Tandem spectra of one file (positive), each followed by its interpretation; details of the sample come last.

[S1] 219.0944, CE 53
VERY STRONG [60-100%]: m/z 56.0500 [C3H6N+]
STRONG [25-60%]: m/z 79.0545 [C6H7+]; 103.0546 [C8H7+]; 105.0703 [C8H9+]; 164.0531 [C9H10NS+ (loss of C3H5N)]; 219.0959 [C12H15N2S+ (precursor)]
MEDIUM [5-25%]: m/z 91.0544 [C7H7+]; 95.0494; 105.0448 [C6H5N2+]; 130.0658 [C9H8N+ (loss of C3H7NS)]; 131.0734
WEAK [0-5%]: m/z 53.0390 [C4H5+]
Interpretation: Likely formula C12H14N2S ([M+H]+, ion C12H15N2S+). Likely class: Benzene and substituted derivatives. Confidence 0.96. It comes off at 1.2 min.
Chance of each structure for C12H14N2S [M+H]+: C#CCNC(=S)Nc1c(C)cccc1C (in silico) 13%; none of these 87%

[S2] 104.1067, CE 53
VERY STRONG [60-100%]: m/z 58.0656 [C3H8N+ (loss of C2H6O)]; 60.0812 [C3H10N+ (loss of C2H4O)]; 104.1073 [C5H14NO+ (precursor)]
MEDIUM [5-25%]: m/z 52.0400
Interpretation: Composition C5H14NO+; not identified further. Likely class: Organonitrogen compounds. Confidence 1.00. It comes off at 1.2 min.

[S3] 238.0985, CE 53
VERY STRONG [60-100%]: m/z 125.0156 [C7H6Cl+]
MEDIUM [5-25%]: m/z 89.0388 [C7H5+]; 115.0546 [C9H7+]; 116.0626; 128.0626 [C10H8+•]; 129.0700 [C10H9+]; 141.0704 [C11H9+ (loss of C2H8ClNO)]; 142.0780 [C11H10+•]; 163.0321 [C10H8Cl+ (loss of C3H9NO)]; 179.0627; 207.0576; 220.0873; 238.1006 [C13H17ClNO+ (precursor)]
WEAK [0-5%]: m/z 98.9995 [C5H4Cl+]
Interpretation: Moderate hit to Ketamine, CNC1(c2ccccc2Cl)CCCCC1=O; C13H16ClNO as [M+H]+. The formula is firmer than the structure. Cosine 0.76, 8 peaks. It comes off at 1.3 min.

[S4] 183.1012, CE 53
VERY STRONG [60-100%]: m/z 183.1020 [C10H15O3+ (precursor)]
STRONG [25-60%]: m/z 67.0546 [C5H7+]; 68.9974 [C3HO2+]
MEDIUM [5-25%]: m/z 55.0547 [C4H7+]; 65.0389 [C5H5+]; 65.0926; 72.0572; 79.0543 [C6H7+]; 81.0700 [C6H9+]; 87.0083 [C3H3O3+ (loss of C7H12)]; 91.0546 [C7H7+ (loss of C3H8O3)]; 95.0493 [C6H7O+ (loss of C4H8O2)]; 109.1018 [C8H13+ (loss of C2H2O3)]; 137.0966 [C9H13O+ (loss of CH2O2)]
Interpretation: Composition C10H15O3+; not identified further. Likely class: Pyrans. Confidence 1.00. It comes off at 1.3 min.

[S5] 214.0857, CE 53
VERY STRONG [60-100%]: m/z 167.0734 [C12H9N+•]
STRONG [25-60%]: m/z 168.0814 [C12H10N+ (loss of CH2O2)]; 196.0762 [C13H10NO+ (loss of H2O)]; 214.0865 [C13H12NO2+ (precursor)]
MEDIUM [5-25%]: m/z 128.0498 [C9H6N+ (loss of C4H6O2)]; 166.0650 [C12H8N+ (loss of CH4O2)]
Interpretation: Likely formula C13H11NO2 ([M+H]+, ion C13H12NO2+). Confidence 0.99. It comes off at 1.3 min.
Chance of each structure for C13H11NO2 [M+H]+: 1-quinolin-2-ylcyclopropane-1-carboxylic acid, O=C(O)C1(c2ccc3ccccc3n2)CC1 10%; N-phenylanthranilic acid, O=C(O)c1ccccc1Nc1ccccc1 8%; none of these 82%

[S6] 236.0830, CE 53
VERY STRONG [60-100%]: m/z 141.0703 [C11H9+ (loss of C2H6ClNO)]; 142.0781 [C11H10+•]
STRONG [25-60%]: m/z 115.0547 [C9H7+]
MEDIUM [5-25%]: m/z 54.9922; 91.9526; 125.0162 [C7H6Cl+]; 149.0162 [C9H6Cl+ (loss of C4H9NO)]; 152.0622 [C12H8+•]; 162.0240 [C10H7Cl+•]; 169.0643; 170.0725 [C12H10O+•]; 177.0473 [C11H10Cl+ (loss of C2H5NO)]; 205.0429 [C12H10ClO+ (loss of CH5N)]; 236.0846 [C13H15ClNO+ (precursor)]
Interpretation: Composition C13H15ClNO+; not identified further. Confidence 0.99. It comes off at 1.3 min.

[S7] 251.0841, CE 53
VERY STRONG [60-100%]: m/z 55.0184 [C3H3O+]; 197.0746 [C9H13N2OS+ (loss of C3H2O)]; 251.0853 [C12H15N2O2S+ (precursor)]
MEDIUM [5-25%]: m/z 91.0545 [C7H7+]; 91.9499; 95.0493 [C6H7O+]; 104.0168 [C3H6NOS+]; 118.0654 [C8H8N+]; 121.0651 [C8H9O+]; 123.0680 [C7H9NO+•]; 133.0528 [C8H7NO+•]; 138.0919 [C8H12NO+]; 148.0763 [C9H10NO+]; 180.0485 [C9H10NOS+ (loss of C3H5NO)]
Interpretation: Likely formula C12H14N2O2S ([M+H]+, ion C12H15N2O2S+). Confidence 0.71. It comes off at 1.3 min.
Chance of each structure for C12H14N2O2S [M+H]+: Cc1cc(O)cc(C)c1N=C1NC(=O)CCS1 (in silico) 8%; Cc1ccc(O)c(C)c1NC1=NC(=O)CCS1 (in silico) 5%; none of these 87%

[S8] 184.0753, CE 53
VERY STRONG [60-100%]: m/z 128.0499 [C9H6N+ (loss of C3H4O)]; 156.0814 [C11H10N+ (loss of CO)]; 184.0766 [C12H10NO+ (precursor)]
STRONG [25-60%]: m/z 146.0607 [C9H8NO+ (loss of C3H2)]
MEDIUM [5-25%]: m/z 115.0547 [C9H7+ (loss of C3H3NO)]
Interpretation: Composition C12H10NO+; not identified further. Confidence 1.00. It comes off at 1.3 min.

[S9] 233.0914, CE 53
VERY STRONG [60-100%]: m/z 161.0714 [C9H9N2O+ (loss of C3H4O2)]; 233.0927 [C12H13N2O3+ (precursor)]
STRONG [25-60%]: m/z 91.0545 [C7H7+]
MEDIUM [5-25%]: m/z 79.0545 [C6H7+]; 89.0388 [C7H5+]; 106.0655 [C7H8N+]; 116.0498 [C8H6N+]; 118.0655 [C8H8N+]; 134.0604 [C8H8NO+ (loss of C4H5NO2)]; 144.0450 [C9H6NO+ (loss of C3H7NO2)]
Interpretation: Likely formula C12H12N2O3 ([M+H]+, ion C12H13N2O3+). Likely class: Diazanaphthalenes. Confidence 1.00. It comes off at 1.4 min.
Chance of each structure for C12H12N2O3 [M+H]+: 3-(8-methyl-4-oxoquinazolin-3-yl)propanoic acid, Cc1cccc2c(=O)n(CCC(=O)O)cnc12 44%; 3-(6-methyl-4-oxoquinazolin-3-yl)propanoic acid, Cc1ccc2ncn(CCC(=O)O)c(=O)c2c1 6%; 3-(5-methyl-4-oxoquinazolin-3-yl)propanoic acid, Cc1cccc2ncn(CCC(=O)O)c(=O)c12 4%; none of these 46%

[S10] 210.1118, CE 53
VERY STRONG [60-100%]: m/z 121.0890 [C8H11N+•]; 122.0968 [C8H12N+ (loss of C3H4O3)]; 210.1130 [C11H16NO3+ (precursor)]
STRONG [25-60%]: m/z 79.0546 [C6H7+]; 94.0655 [C6H8N+]; 107.0734 [C7H9N+•]; 108.0811 [C7H10N+]; 152.0712 [C8H10NO2+ (loss of C3H6O)]; 164.1076 [C10H14NO+ (loss of CH2O2)]; 166.0868 [C9H12NO2+ (loss of C2H4O)]; 168.1024 [C9H14NO2+ (loss of C2H2O)]
MEDIUM [5-25%]: m/z 106.0654 [C7H8N+]; 120.0812 [C8H10N+ (loss of C3H6O3)]; 134.0966 [C9H12N+ (loss of C2H4O3)]
Interpretation: Likely formula C11H15NO3 ([M+H]+, ion C11H16NO3+). Confidence 0.76. It comes off at 1.4 min.

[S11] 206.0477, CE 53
VERY STRONG [60-100%]: m/z 58.9955 [C2H3S+]
STRONG [25-60%]: m/z 100.0219 [C4H6NS+]; 146.0275 [C5H8NO2S+ (loss of C2H4O2)]
MEDIUM [5-25%]: m/z 86.9904 [C3H3OS+]; 102.0554 [C4H8NO2+]; 105.0009 [C3H5O2S+]; 116.0579; 142.0736; 143.0815; 153.0660; 160.0433 [C6H10NO2S+ (loss of CH2O2)]; 170.0686; 206.0460
WEAK [0-5%]: m/z 171.0763
Interpretation: Likely formula C7H11NO4S ([M+H]+, ion C7H12NO4S+). Likely class: Carboxylic acids and derivatives. Confidence 0.99. It comes off at 1.4 min.

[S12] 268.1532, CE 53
VERY STRONG [60-100%]: m/z 166.0868 [C9H12NO2+]
STRONG [25-60%]: m/z 107.0734 [C7H9N+•]
MEDIUM [5-25%]: m/z 55.0548 [C4H7+]; 59.0495 [C3H7O+]; 79.0546 [C6H7+]; 80.0498 [C5H6N+]; 91.0545 [C7H7+]; 94.0657 [C6H8N+]; 106.0656 [C7H8N+]; 108.0808 [C7H10N+]; 120.0814 [C8H10N+]; 121.0892 [C8H11N+•]; 122.0967 [C8H12N+]; 250.1437 [C14H20NO3+ (loss of H2O)]
Interpretation: Best formula C14H21NO4 as [M+H]+; not identified further. It comes off at 1.4 min.

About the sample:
Organism: Rattus norvegicus
Acquired on: Thermo Q Exactive Orbitrap
Time: 3 weeks treatment
Health: control (group housed)
Material: serum
Treatment: vehicle (saline)
Run details: group: Control; chromatography: HILIC; SeQuant ZIC-HILIC (150 x 2.1mm,5um)
Data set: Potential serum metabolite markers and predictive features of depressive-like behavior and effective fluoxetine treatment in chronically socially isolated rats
